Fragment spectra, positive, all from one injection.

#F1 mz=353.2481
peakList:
  81.0701: 24.6  # C6H9+
  85.0650: 8.3  # C5H9O+
  93.0700: 13.5  # C7H9+
  95.0857: 17.3  # C7H11+
  105.0702: 16.0  # C8H9+
  107.0858: 15.1  # C8H11+
  109.1015: 8.4  # C8H13+
  119.0859: 11.9  # C9H11+
  121.1016: 13.9  # C9H13+
  125.0966: 8.3  # C8H13O+
  131.0861: 15.4  # C10H11+
  133.1017: 13.2  # C10H13+
  135.1174: 10.0  # C10H15+
  143.0861: 8.7  # C11H11+
  145.1016: 25.9  # C11H13+
  147.1173: 15.2  # C11H15+
  157.1014: 26.1  # C12H13+
  159.1171: 33.4  # C12H15+
  161.1327: 10.7  # C12H17+
  171.1173: 8.6  # C13H15+
  173.1330: 14.8  # C13H17+
  183.1176: 9.0  # C14H15+
  185.1332: 13.8  # C14H17+
  197.1333: 11.2  # C15H17+
  199.1488: 12.6  # C15H19+
  211.1487: 18.5  # C16H19+
  213.1644: 11.1  # C16H21+
  225.1643: 10.0  # C17H21+
  255.1746: 9.4  # C18H23O+ (loss of C6H10O)
  273.1853: 11.9  # C18H25O2+ (loss of C6H8)
  299.2371: 8.5  # C21H31O+ (loss of C3H2O)
  317.2477: 8.5
  319.1908: 10.7
  335.2375: 38.6  # C24H31O+ (loss of H2O)
  336.2405: 11.2
  353.2481: 100.0  # precursor
Interpretation: Ion formula C24H33O2+; adduct and structure open. Likely class: Steroids and steroid derivatives. Possibly formed in the source. RT 4.2 min.

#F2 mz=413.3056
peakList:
  69.0703: 21.2  # C5H9+
  81.0701: 51.8  # C6H9+
  93.0700: 32.2  # C7H9+
  95.0857: 70.7  # C7H11+
  97.1014: 52.3  # C7H13+
  99.0806: 23.7  # C6H11O+
  105.0702: 34.2  # C8H9+
  106.0654: 22.4
  107.0858: 50.5  # C8H11+
  109.1015: 59.2  # C8H13+
  119.0860: 43.0  # C9H11+
  121.1016: 41.2  # C9H13+
  123.0808: 40.1  # C8H11O+
  123.1172: 27.1  # C9H15+
  131.0861: 22.1  # C10H11+
  133.1017: 65.5  # C10H13+
  135.1173: 20.6  # C10H15+
  145.1017: 46.8  # C11H13+
  147.1173: 50.1  # C11H15+
  157.1014: 29.5  # C12H13+
  159.1171: 74.2  # C12H15+
  161.1327: 47.6  # C12H17+
  173.1331: 36.7  # C13H17+
  185.1330: 22.8  # C14H17+
  211.1487: 21.5  # C16H19+
  229.1590: 47.2  # C16H21O+
  243.1748: 22.7  # C17H23O+
  269.1902: 29.4  # C19H25O+
  271.2061: 21.0  # C19H27O+
  303.2322: 36.8  # C20H31O2+
  355.2638: 26.9  # C24H35O2+ (loss of C3H6O)
  373.1991: 21.7
  377.2846: 23.7  # C27H37O+ (loss of 2 H2O)
  395.2950: 100.0  # C27H39O2+ (loss of H2O)
  396.2982: 31.6
  413.3070: 97.1  # precursor
Interpretation: Ion formula C27H41O3+; adduct and structure open. Likely class: Steroids and steroid derivatives. RT 4.2 min.

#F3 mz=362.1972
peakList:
  81.0701: 5.1  # C6H9+
  95.0856: 6.2  # C7H11+
  107.0857: 2.5
  109.0651: 2.6
  109.1015: 3.3
  126.0224: 4.7
  135.1172: 2.1
  167.0706: 2.6
  187.0761: 5.7  # C12H11O2+
  201.0917: 5.7  # C13H13O2+
  211.0763: 2.3
  225.0912: 13.6
  226.0945: 2.2
  235.1484: 34.3  # C18H19+
  236.1520: 6.7
  237.1642: 4.6  # C18H21+
  263.1431: 3.0
  281.1539: 100.0  # C19H21O2+ (loss of CH7NO3)
  282.1573: 24.6
  283.1701: 13.9  # C19H23O2+ (loss of CH5NO3)
  301.1550: 3.8
  301.1804: 2.0
  302.1589: 3.9
  309.1487: 2.7
  327.1594: 25.1  # C20H23O4+ (loss of H2O + NH3)
  328.1626: 5.3
  329.1762: 3.5
  345.1696: 3.9
Interpretation: C20H28NO5+; most likely C20H24O5 as [M+NH4]+. No structure assigned. RT 3.8 min.

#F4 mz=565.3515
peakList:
  57.0704: 2.8
  60.0813: 23.9  # C3H10N+
  67.0547: 4.4  # C5H7+
  69.0703: 5.0  # C5H9+
  71.0859: 3.3
  81.0701: 9.4  # C6H9+
  83.0857: 4.9  # C6H11+
  85.0287: 100.0  # C4H5O2+
  86.0320: 4.6
  95.0857: 11.6  # C7H11+
  97.1014: 3.6
  107.0858: 3.8
  109.1016: 7.7  # C8H13+
  121.1017: 5.8  # C9H13+
  123.1173: 4.6  # C9H15+
  125.0966: 4.0  # C8H13O+
  126.0225: 59.1  # C2H8NO3S+
  133.1018: 3.3
  135.1173: 6.0  # C10H15+
  137.0604: 5.7  # C8H9O2+
  137.1330: 2.9
  144.1025: 15.2  # C7H14NO2+
  149.1327: 3.6
  162.1128: 5.3  # C7H16NO3+
  180.1026: 4.0
  185.0965: 2.8
  233.2268: 3.6
  251.2374: 4.6  # C17H31O+
  279.2325: 2.8
  315.2532: 12.2  # C18H35O4+
  386.2370: 5.2  # C20H36NO4S+
  404.2474: 4.7  # C20H38NO5S+
  439.3538: 7.7  # C25H47N2O4+
  440.3372: 29.5  # C25H46NO5+
  441.3409: 7.8
  565.3524: 52.5  # precursor
Interpretation: C27H53N2O8S+; most likely C27H52N2O8S as [M+H]+. No structure assigned. Likely class: Fatty Acyls. RT 4.1 min.
Candidates for C27H52N2O8S [M+H]+, with the chance of each: C[N+](C)(C)CC(CC(=O)[O-])OC(=O)CCCCCCCCCCCCCCCCC(=O)NCCS(=O)(=O)O (in silico), p=0.22; none of these, p=0.78

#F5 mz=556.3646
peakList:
  81.0702: 6.1  # C6H9+
  85.0286: 9.4  # C4H5O2+
  93.0700: 4.2  # C7H9+
  95.0857: 9.5  # C7H11+
  97.1014: 5.1  # C7H13+
  105.0701: 4.6  # C8H9+
  107.0858: 7.3  # C8H11+
  109.1015: 7.3  # C8H13+
  119.0860: 5.9  # C9H11+
  120.0812: 84.2  # C8H10N+
  121.0845: 8.1
  121.1017: 6.0  # C9H13+
  123.1172: 4.1  # C9H15+
  126.0224: 20.0
  131.0862: 3.7
  133.1019: 6.4  # C10H13+
  135.1176: 5.8  # C10H15+
  145.1017: 5.4  # C11H13+
  147.1175: 6.8  # C11H15+
  149.0601: 4.6  # C9H9O2+
  149.1329: 3.7
  159.1172: 9.7  # C12H15+
  161.1327: 7.6  # C12H17+
  163.1118: 4.0  # C11H15O+
  166.0867: 100.0  # C9H12NO2+
  167.0902: 8.5
  171.1172: 3.7
  173.1330: 4.3  # C13H17+
  199.1488: 4.1  # C15H19+
  201.1647: 4.7  # C15H21+
  213.1644: 3.9
  253.1955: 4.0
  271.2061: 3.9
  337.2534: 7.7  # C24H33O+
  520.3451: 4.0
  522.3260: 4.8
Interpretation: Phe-CA, CC(CCC(=O)NC(Cc1ccccc1)C(=O)O)C1CCC2C3C(O)CC4CC(O)CCC4(C)C3CC(O)C12C or a close isomer (C33H49NO6, [M+H]+). Likely class: Steroids and steroid derivatives. RT 4.3 min.

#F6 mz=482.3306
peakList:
  75.0266: 61.8  # C3H7S+
  81.0701: 6.8  # C6H9+
  85.0649: 8.6  # C5H9O+
  92.0529: 16.6  # C3H10NS+
  93.0700: 4.4  # C7H9+
  95.0857: 7.7  # C7H11+
  107.0857: 9.2  # C8H11+
  109.1015: 5.7  # C8H13+
  119.0860: 5.9  # C9H11+
  121.1016: 7.4  # C9H13+
  126.0224: 100.0  # C2H8NO3S+
  133.1017: 6.2  # C10H13+
  135.1173: 6.8  # C10H15+
  145.1016: 4.8  # C11H13+
  147.1173: 7.9  # C11H15+
  149.1329: 4.9  # C11H17+
  159.1171: 7.6  # C12H15+
  161.1327: 9.0  # C12H17+
  174.0951: 6.7  # C8H16NOS+
  185.1331: 4.4  # C14H17+
  199.1490: 4.4  # C15H19+
  201.1647: 6.6  # C15H21+
  209.1330: 6.2  # C16H17+
  213.1643: 7.9  # C16H21+
  227.1432: 5.6  # C16H19O+
  227.1797: 6.0  # C17H23+
  319.2423: 7.4  # C24H31+
  337.2530: 13.1  # C24H33O+
  338.2563: 4.3
  339.2693: 7.6  # C24H35O+
  413.3056: 6.0  # C27H41O3+ (loss of H7NOS)
  428.2986: 29.1  # C27H42NOS+ (loss of 3 H2O)
  429.3022: 9.7
  431.3155: 4.4  # C27H43O4+ (loss of H5NS)
  446.3096: 7.1  # C27H44NO2S+ (loss of 2 H2O)
  464.2834: 8.3
Interpretation: C27H48NO4S+; most likely C27H47NO4S as [M+H]+. No structure assigned. Likely class: Steroids and steroid derivatives. RT 4.4 min.
Candidates for C27H47NO4S [M+H]+, with the chance of each: CSCCNC(=O)CCC(C)C1CCC2C3C(O)CC4CC(O)CCC4(C)C3CC(O)C12C, p=0.47; CSCCNC(=O)CCC(C)C1CCC2C3C(O)C(O)C4CC(O)CCC4(C)C3CCC12C, p=0.17; none of these, p=0.36

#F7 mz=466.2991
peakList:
  81.0701: 11.3  # C6H9+
  83.0857: 4.4  # C6H11+
  85.0650: 4.4  # C5H9O+
  93.0700: 5.3  # C7H9+
  95.0856: 12.7  # C7H11+
  107.0857: 8.8  # C8H11+
  109.1015: 9.4  # C8H13+
  121.1016: 12.1  # C9H13+
  126.0224: 100.0  # C2H8NO3S+
  133.1016: 5.4  # C10H13+
  135.1173: 16.0  # C10H15+
  145.1016: 4.6  # C11H13+
  147.1172: 6.7  # C11H15+
  149.1328: 13.7  # C11H17+
  159.1170: 5.7  # C12H15+
  161.1326: 5.7  # C12H17+
  163.1483: 8.2  # C12H19+
  164.0707: 4.3  # C9H10NO2+
  175.1486: 4.2  # C13H19+
  177.1278: 7.7  # C12H17O+
  177.1642: 4.5  # C13H21+
  184.0739: 5.8
  187.1487: 4.3  # C14H19+
  189.1644: 5.1  # C14H21+
  191.1436: 4.1  # C13H19O+
  203.1799: 4.7  # C15H23+
  208.0643: 9.5  # C7H14NO4S+
  213.1642: 5.8  # C16H21+
  227.1796: 4.0  # C17H23+
  323.2736: 18.5  # C24H35+
  324.2769: 5.0
  341.2842: 19.2  # C24H37O+
  342.2875: 5.3
  343.1654: 7.9
  344.1729: 8.0
  466.2989: 31.9  # precursor
Interpretation: Ion formula C26H44NO4S+; adduct and structure open. Likely class: Steroids and steroid derivatives. RT 4.5 min.

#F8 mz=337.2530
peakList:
  67.0547: 3.2
  69.0702: 2.4
  81.0702: 4.9  # C6H9+
  85.0650: 6.7  # C5H9O+
  93.0701: 4.4  # C7H9+
  95.0857: 6.0  # C7H11+
  105.0703: 4.6  # C8H9+
  107.0859: 4.3  # C8H11+
  109.1015: 3.6
  119.0860: 3.3
  121.1016: 3.3
  131.0862: 2.5
  143.0860: 3.1
  147.1172: 2.6
  155.0859: 2.7
  157.1016: 4.8  # C12H13+
  159.1170: 2.9
  165.0916: 3.0
  169.1013: 2.7
  171.1171: 7.0  # C13H15+
  181.1020: 2.7
  183.1177: 7.5  # C14H15+
  185.1335: 3.5
  199.1491: 5.2  # C15H19+
  209.1332: 100.0  # C16H17+
  210.1365: 18.8
  211.1486: 3.8
  223.1479: 3.0
  227.1435: 53.2  # C16H19O+
  228.1467: 9.4
  237.1643: 5.0  # C18H21+
  245.0749: 4.0
  293.2270: 4.0
  319.2426: 49.3  # C24H31+ (loss of H2O)
  320.2461: 16.6
  337.2534: 35.7  # precursor
Interpretation: Ion formula probably C24H33O+. Possibly formed in the source. RT 4.2 min.

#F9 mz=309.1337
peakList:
  55.0548: 13.8  # C4H7+
  67.0546: 14.0  # C5H7+
  81.0701: 22.0  # C6H9+
  95.0857: 17.5  # C7H11+
  99.0805: 14.9  # C6H11O+
  105.0701: 15.2  # C8H9+
  107.0857: 20.2  # C8H11+
  109.1014: 14.9  # C8H13+
  121.0288: 16.1  # C7H5O2+
  121.1018: 16.4  # C9H13+
  131.0860: 13.9  # C10H11+
  133.1017: 15.7  # C10H13+
  171.0807: 15.3  # C12H11O+
  189.0915: 23.3  # C12H13O2+
  195.0661: 14.2  # C10H11O4+
  195.1024: 35.8  # C11H15O3+
  197.0817: 59.3  # C10H13O4+
  199.0761: 54.4  # C13H11O2+
  199.1491: 14.0
  203.1073: 13.9  # C13H15O2+
  211.0607: 13.8  # C10H11O5+ (loss of C6H10O)
  217.0862: 47.7  # C13H13O3+ (loss of C3H8O3)
  221.0809: 17.7  # C12H13O4+ (loss of C4H8O2)
  227.0707: 21.4  # C14H11O3+ (loss of C2H10O3)
  231.1018: 95.8  # C14H15O3+ (loss of C2H6O3)
  241.0861: 20.5  # C15H13O3+ (loss of CH8O3)
  247.0968: 19.7  # C14H15O4+ (loss of C2H6O2)
  249.1128: 15.8  # C14H17O4+ (loss of C2H4O2)
  259.0967: 82.0  # C15H15O4+ (loss of CH6O2)
  263.1279: 38.5  # C15H19O4+ (loss of CH2O2)
  273.1121: 18.1  # C16H17O4+ (loss of 2 H2O)
  274.0924: 16.3
  277.1071: 20.6  # C15H17O5+ (loss of CH4O)
  291.1228: 100.0  # C16H19O5+ (loss of H2O)
  291.1954: 13.3
  292.1259: 17.4
Interpretation: C16H21O6+; most likely C16H20O6 as [M+H]+. No structure assigned. RT 3.9 min.
Candidates for C16H20O6 [M+H]+, with the chance of each: COC1=C(OC)C(=O)C(CC=C(C)CCC(=O)O)=C(C)C1=O, p=0.10; COC1=C(OC)C(=O)C(CCC2(C)CCC(=O)O2)=C(C)C1=O, p=0.07; COCC12C(=O)C(OC)=CC(=O)C1CC=C(C)C2CC(=O)O, p=0.05; none of these, p=0.78

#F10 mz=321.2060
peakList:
  71.0495: 11.9  # C4H7O+
  81.0701: 14.9  # C6H9+
  93.0701: 11.7  # C7H9+
  95.0858: 12.6  # C7H11+
  99.0806: 56.8  # C6H11O+
  105.0702: 13.0  # C8H9+
  107.0858: 34.4  # C8H11+
  109.1015: 13.1  # C8H13+
  121.1016: 13.1  # C9H13+
  123.0808: 10.6  # C8H11O+
  127.0758: 90.1  # C7H11O2+
  131.0862: 10.0  # C10H11+
  133.1017: 11.6  # C10H13+
  145.1017: 22.7  # C11H13+
  147.1173: 27.5  # C11H15+
  149.0966: 17.1  # C10H13O+
  149.1328: 20.9  # C11H17+
  159.1169: 19.2  # C12H15+
  161.1327: 22.5  # C12H17+
  171.1172: 41.7  # C13H15+
  173.1330: 14.2  # C13H17+
  177.1279: 39.2  # C12H17O+
  185.1333: 9.9  # C14H17+
  187.1488: 21.6  # C14H19+
  189.1281: 32.4  # C13H17O+
  197.1333: 12.3
  217.1225: 12.9  # C14H17O2+
  223.1334: 14.3  # C13H19O3+ (loss of C6H10O)
  229.1953: 22.7  # C17H25+ (loss of C2H4O4)
  239.1799: 13.6  # C18H23+ (loss of CH6O4)
  257.1903: 100.0  # C18H25O+ (loss of CH2O2 + H2O)
  258.1937: 23.8
  275.2010: 48.5  # C18H27O2+ (loss of CH2O2)
  285.1855: 11.5  # C19H25O2+ (loss of 2 H2O)
  303.1960: 25.0  # C19H27O3+ (loss of H2O)
  321.2064: 95.9  # precursor
Interpretation: Ion formula C19H29O4+; adduct and structure open. RT 4.1 min.

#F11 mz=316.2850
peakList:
  55.0548: 3.2
  60.0449: 100.0  # C2H6NO+
  62.0605: 4.8  # C2H8NO+
  67.0546: 12.4  # C5H7+
  69.0703: 4.0  # C5H9+
  81.0701: 9.3  # C6H9+
  83.0857: 4.4  # C6H11+
  93.0700: 3.8
  95.0857: 8.7  # C7H11+
  105.0701: 3.8
  107.0859: 4.7  # C8H11+
  109.1014: 6.7  # C8H13+
  119.0858: 3.9
  121.1017: 7.0  # C9H13+
  123.1172: 4.6  # C9H15+
  133.1017: 4.9  # C10H13+
  147.1173: 6.5  # C11H15+
  149.0966: 6.3  # C10H13O+
  157.1015: 3.1
  159.1168: 4.1  # C12H15+
  171.1170: 4.2
  180.1024: 23.1
  197.1334: 6.6
  211.1490: 3.9
  224.1250: 3.9
  240.0542: 4.1
  250.2531: 7.4  # C17H32N+ (loss of CH6O3)
  253.1955: 17.2
  270.1939: 3.5
  271.2061: 11.0
  278.2480: 3.8
  280.2639: 24.0  # C18H34NO+ (loss of 2 H2O)
  281.2672: 5.7
  298.2737: 4.5  # C18H36NO2+ (loss of H2O)
  299.2008: 8.3
  316.2849: 16.6  # precursor
Interpretation: C18H38NO3+; most likely C18H37NO3 as [M+H]+. No structure assigned. RT 4.5 min.

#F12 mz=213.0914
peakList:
  79.0544: 2.0
  88.0759: 2.6
  91.0544: 10.6  # C7H7+
  103.0545: 7.2  # C8H7+
  107.0494: 38.1  # C7H7O+
  108.0527: 2.7
  109.0288: 2.8
  121.0288: 7.5  # C7H5O2+ (loss of C7H8)
  135.0446: 100.0  # C8H7O2+ (loss of C6H6)
  136.0480: 8.2
  141.0012: 2.7
  143.0861: 2.4
  149.9406: 2.9
  167.0859: 8.7  # C13H11+ (loss of CH2O2)
  177.0704: 2.5
  195.0815: 4.4  # C14H11O+ (loss of H2O)
  213.0917: 87.0  # precursor
Interpretation: Ion formula C14H13O2+; adduct and structure open. Likely class: Stilbenes. RT 4.0 min.

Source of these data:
Species: Mus musculus
Instrument: Q-Exactive
Material: feces
Genotype: Apoe knockout
Dataset: ApoEKO IHC mousegut
MassIVE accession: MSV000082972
